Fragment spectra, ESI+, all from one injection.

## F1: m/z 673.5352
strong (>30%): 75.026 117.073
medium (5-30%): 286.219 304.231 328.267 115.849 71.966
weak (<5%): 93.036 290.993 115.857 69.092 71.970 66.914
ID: Not annotated. RT = 740 s

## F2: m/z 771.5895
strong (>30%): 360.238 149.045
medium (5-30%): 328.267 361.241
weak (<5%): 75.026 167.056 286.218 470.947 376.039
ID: Not annotated. RT = 743 s

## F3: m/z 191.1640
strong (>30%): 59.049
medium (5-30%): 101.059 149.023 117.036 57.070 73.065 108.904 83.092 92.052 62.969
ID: C10H23O3+; most likely C10H22O3 as [M+H]+. No structure assigned. Likely class: Organooxygen compounds. Confidence 0.96. RT = 744 s.
Ranked candidates for C10H22O3 [M+H]+: 0.17 1-(1-butoxypropan-2-yloxy)propan-2-ol, CCCCOCC(C)OCC(C)O; 0.03 3-(3-butoxypropoxy)propan-1-ol, CCCCOCCCOCCCO (in silico); 0.80 none of these
Peaks: 101.059 C5H9O2+; 73.065 C4H9O+; 59.049 C3H7O+; 57.070 C4H9+

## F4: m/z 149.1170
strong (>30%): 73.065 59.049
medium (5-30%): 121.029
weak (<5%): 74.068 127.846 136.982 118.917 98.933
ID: C7H17O3+; most likely C7H16O3 as [M+H]+. No structure assigned. Likely class: Organooxygen compounds. Confidence 0.98. RT = 747 s.
Ranked candidates for C7H16O3 [M+H]+: 0.21 1-(1-methoxypropan-2-yloxy)propan-2-ol, COCC(C)OCC(C)O; 0.03 2-(2-methoxypropoxy)propan-1-ol, COC(C)COC(C)CO; 0.76 none of these
Peaks: 73.065 C4H9O+; 59.049 C3H7O+

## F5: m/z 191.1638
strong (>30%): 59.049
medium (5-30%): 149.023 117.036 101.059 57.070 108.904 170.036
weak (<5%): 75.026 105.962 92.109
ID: C10H23O3+; most likely C10H22O3 as [M+H]+. No structure assigned. Likely class: Organooxygen compounds. Confidence 0.95. RT = 755 s.
Ranked candidates for C10H22O3 [M+H]+: 0.17 1-(1-butoxypropan-2-yloxy)propan-2-ol, CCCCOCC(C)OCC(C)O; 0.03 3-(3-butoxypropoxy)propan-1-ol, CCCCOCCCOCCCO (in silico); 0.80 none of these
Peaks: 101.059 C5H9O2+; 59.049 C3H7O+; 57.070 C4H9+

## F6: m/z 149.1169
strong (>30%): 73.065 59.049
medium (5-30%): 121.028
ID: C7H17O3+; most likely C7H16O3 as [M+H]+. No structure assigned. Likely class: Organooxygen compounds. Confidence 0.98. RT = 758 s.
Ranked candidates for C7H16O3 [M+H]+: 0.21 1-(1-methoxypropan-2-yloxy)propan-2-ol, COCC(C)OCC(C)O; 0.03 2-(2-methoxypropoxy)propan-1-ol, COC(C)COC(C)CO; 0.76 none of these
Peaks: 73.065 C4H9O+; 59.049 C3H7O+

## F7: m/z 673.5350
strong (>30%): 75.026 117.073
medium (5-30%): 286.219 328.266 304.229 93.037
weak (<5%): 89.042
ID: Not annotated. RT = 772 s

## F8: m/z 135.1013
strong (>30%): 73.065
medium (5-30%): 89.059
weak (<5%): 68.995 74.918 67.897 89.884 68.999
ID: Composition C6H15O3+; not identified further. This ion alone may not settle the call. Confidence 0.97. RT = 774 s.
Peaks: 89.059 C4H9O2+; 73.065 C4H9O+

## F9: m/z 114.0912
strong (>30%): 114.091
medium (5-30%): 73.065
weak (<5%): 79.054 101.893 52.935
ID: Composition C6H12NO+; not identified further. Confidence 0.99. RT = 774 s.
Peaks: 114.091 precursor; 79.054 C6H7+; 73.065 C4H9O+

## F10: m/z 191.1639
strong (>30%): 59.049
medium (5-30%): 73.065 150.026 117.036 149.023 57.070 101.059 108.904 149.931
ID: C10H23O3+; most likely C10H22O3 as [M+H]+. No structure assigned. Likely class: Organooxygen compounds. Confidence 0.97. RT = 776 s.
Ranked candidates for C10H22O3 [M+H]+: 0.17 1-(1-butoxypropan-2-yloxy)propan-2-ol, CCCCOCC(C)OCC(C)O; 0.03 3-(3-butoxypropoxy)propan-1-ol, CCCCOCCCOCCCO (in silico); 0.80 none of these
Peaks: 101.059 C5H9O2+; 73.065 C4H9O+; 59.049 C3H7O+; 57.070 C4H9+

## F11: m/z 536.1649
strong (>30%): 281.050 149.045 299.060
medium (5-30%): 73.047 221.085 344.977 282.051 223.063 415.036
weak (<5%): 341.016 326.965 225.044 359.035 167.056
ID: Unknown. RT = 777 s

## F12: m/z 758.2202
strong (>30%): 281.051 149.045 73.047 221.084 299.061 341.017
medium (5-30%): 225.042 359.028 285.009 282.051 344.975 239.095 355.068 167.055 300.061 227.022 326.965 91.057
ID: Unknown. RT = 780 s

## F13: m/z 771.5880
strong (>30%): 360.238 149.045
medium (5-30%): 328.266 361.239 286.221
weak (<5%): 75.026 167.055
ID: No confident match or formula. RT = 788 s

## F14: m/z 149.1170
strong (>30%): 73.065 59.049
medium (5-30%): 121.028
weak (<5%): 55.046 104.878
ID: C7H17O3+; most likely C7H16O3 as [M+H]+. No structure assigned. Likely class: Organooxygen compounds. Confidence 0.98. RT = 797 s.
Ranked candidates for C7H16O3 [M+H]+: 0.21 1-(1-methoxypropan-2-yloxy)propan-2-ol, COCC(C)OCC(C)O; 0.03 2-(2-methoxypropoxy)propan-1-ol, COC(C)COC(C)CO; 0.76 none of these
Peaks: 73.065 C4H9O+; 59.049 C3H7O+

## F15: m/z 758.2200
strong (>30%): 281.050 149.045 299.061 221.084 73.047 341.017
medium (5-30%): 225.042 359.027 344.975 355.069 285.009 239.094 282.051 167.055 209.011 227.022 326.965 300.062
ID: Unknown. RT = 804 s

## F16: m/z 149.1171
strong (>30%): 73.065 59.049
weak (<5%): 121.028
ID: C7H17O3+; most likely C7H16O3 as [M+H]+. No structure assigned. Likely class: Organooxygen compounds. Confidence 0.98. RT = 808 s.
Ranked candidates for C7H16O3 [M+H]+: 0.21 1-(1-methoxypropan-2-yloxy)propan-2-ol, COCC(C)OCC(C)O; 0.03 2-(2-methoxypropoxy)propan-1-ol, COC(C)COC(C)CO; 0.76 none of these
Peaks: 73.065 C4H9O+; 59.049 C3H7O+

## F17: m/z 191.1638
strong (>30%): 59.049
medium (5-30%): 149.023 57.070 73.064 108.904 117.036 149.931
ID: C10H23O3+; most likely C10H22O3 as [M+H]+. No structure assigned. Likely class: Organooxygen compounds. Confidence 0.97. RT = 812 s.
Ranked candidates for C10H22O3 [M+H]+: 0.17 1-(1-butoxypropan-2-yloxy)propan-2-ol, CCCCOCC(C)OCC(C)O; 0.03 3-(3-butoxypropoxy)propan-1-ol, CCCCOCCCOCCCO (in silico); 0.80 none of these
Peaks: 73.064 C4H9O+; 59.049 C3H7O+; 57.070 C4H9+

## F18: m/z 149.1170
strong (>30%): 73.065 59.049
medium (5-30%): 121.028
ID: C7H17O3+; most likely C7H16O3 as [M+H]+. No structure assigned. Likely class: Organooxygen compounds. Confidence 0.98. RT = 820 s.
Ranked candidates for C7H16O3 [M+H]+: 0.21 1-(1-methoxypropan-2-yloxy)propan-2-ol, COCC(C)OCC(C)O; 0.03 2-(2-methoxypropoxy)propan-1-ol, COC(C)COC(C)CO; 0.76 none of these
Peaks: 73.065 C4H9O+; 59.049 C3H7O+

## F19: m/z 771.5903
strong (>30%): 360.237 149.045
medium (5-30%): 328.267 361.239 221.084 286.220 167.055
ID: No annotation. RT = 821 s

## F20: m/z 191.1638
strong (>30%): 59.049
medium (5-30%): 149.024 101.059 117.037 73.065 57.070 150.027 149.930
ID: C10H23O3+; most likely C10H22O3 as [M+H]+. No structure assigned. Likely class: Organooxygen compounds. Confidence 0.97. RT = 822 s.
Ranked candidates for C10H22O3 [M+H]+: 0.17 1-(1-butoxypropan-2-yloxy)propan-2-ol, CCCCOCC(C)OCC(C)O; 0.03 3-(3-butoxypropoxy)propan-1-ol, CCCCOCCCOCCCO (in silico); 0.80 none of these
Peaks: 101.059 C5H9O2+; 73.065 C4H9O+; 59.049 C3H7O+; 57.070 C4H9+

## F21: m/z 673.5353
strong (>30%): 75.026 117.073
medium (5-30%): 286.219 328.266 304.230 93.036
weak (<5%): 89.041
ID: Not annotated. RT = 826 s

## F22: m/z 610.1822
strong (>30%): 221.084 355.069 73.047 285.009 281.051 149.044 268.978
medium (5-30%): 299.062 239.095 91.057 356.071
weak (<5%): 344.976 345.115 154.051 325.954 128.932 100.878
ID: No annotation. RT = 831 s

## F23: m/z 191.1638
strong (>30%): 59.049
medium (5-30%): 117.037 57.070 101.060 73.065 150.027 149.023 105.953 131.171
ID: C10H23O3+; most likely C10H22O3 as [M+H]+. No structure assigned. Likely class: Organooxygen compounds. Confidence 0.96. RT = 833 s.
Ranked candidates for C10H22O3 [M+H]+: 0.17 1-(1-butoxypropan-2-yloxy)propan-2-ol, CCCCOCC(C)OCC(C)O; 0.03 3-(3-butoxypropoxy)propan-1-ol, CCCCOCCCOCCCO (in silico); 0.80 none of these
Peaks: 101.060 C5H9O2+; 73.065 C4H9O+; 59.049 C3H7O+; 57.070 C4H9+

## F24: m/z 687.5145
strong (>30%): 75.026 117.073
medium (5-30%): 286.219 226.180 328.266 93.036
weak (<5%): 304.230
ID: Unknown. RT = 838 s

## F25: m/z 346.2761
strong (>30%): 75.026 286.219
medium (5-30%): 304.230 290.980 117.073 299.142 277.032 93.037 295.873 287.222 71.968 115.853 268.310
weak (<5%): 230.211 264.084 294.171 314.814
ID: Unknown. RT = 839 s

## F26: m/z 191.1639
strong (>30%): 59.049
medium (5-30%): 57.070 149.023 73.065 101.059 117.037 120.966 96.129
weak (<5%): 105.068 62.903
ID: C10H23O3+; most likely C10H22O3 as [M+H]+. No structure assigned. Likely class: Organooxygen compounds. Confidence 0.95. RT = 844 s.
Ranked candidates for C10H22O3 [M+H]+: 0.17 1-(1-butoxypropan-2-yloxy)propan-2-ol, CCCCOCC(C)OCC(C)O; 0.03 3-(3-butoxypropoxy)propan-1-ol, CCCCOCCCOCCCO (in silico); 0.80 none of these
Peaks: 101.059 C5H9O2+; 73.065 C4H9O+; 59.049 C3H7O+; 57.070 C4H9+

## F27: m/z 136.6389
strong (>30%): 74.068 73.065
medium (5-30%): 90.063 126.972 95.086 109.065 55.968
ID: Unassigned. RT = 856 s

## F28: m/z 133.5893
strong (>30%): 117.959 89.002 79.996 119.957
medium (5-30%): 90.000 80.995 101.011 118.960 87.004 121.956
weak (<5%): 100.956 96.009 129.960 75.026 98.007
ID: Unknown. RT = 856 s

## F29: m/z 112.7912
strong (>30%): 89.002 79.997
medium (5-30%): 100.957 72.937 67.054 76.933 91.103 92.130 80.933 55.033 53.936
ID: No annotation. RT = 864 s

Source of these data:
Listed for the study as a whole: Aspergillaceae sp., Meruliaceae sp.
Mass spectrometer: Q Exactive Plus
Study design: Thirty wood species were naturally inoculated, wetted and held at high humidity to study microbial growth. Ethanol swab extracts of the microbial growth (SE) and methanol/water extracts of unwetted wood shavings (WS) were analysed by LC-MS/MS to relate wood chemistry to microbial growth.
Extract: 50/50 methanol/water
Material: unwetted wood shavings
Study: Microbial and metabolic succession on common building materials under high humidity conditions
Keywords: metabolomics, built environment, wood
MassIVE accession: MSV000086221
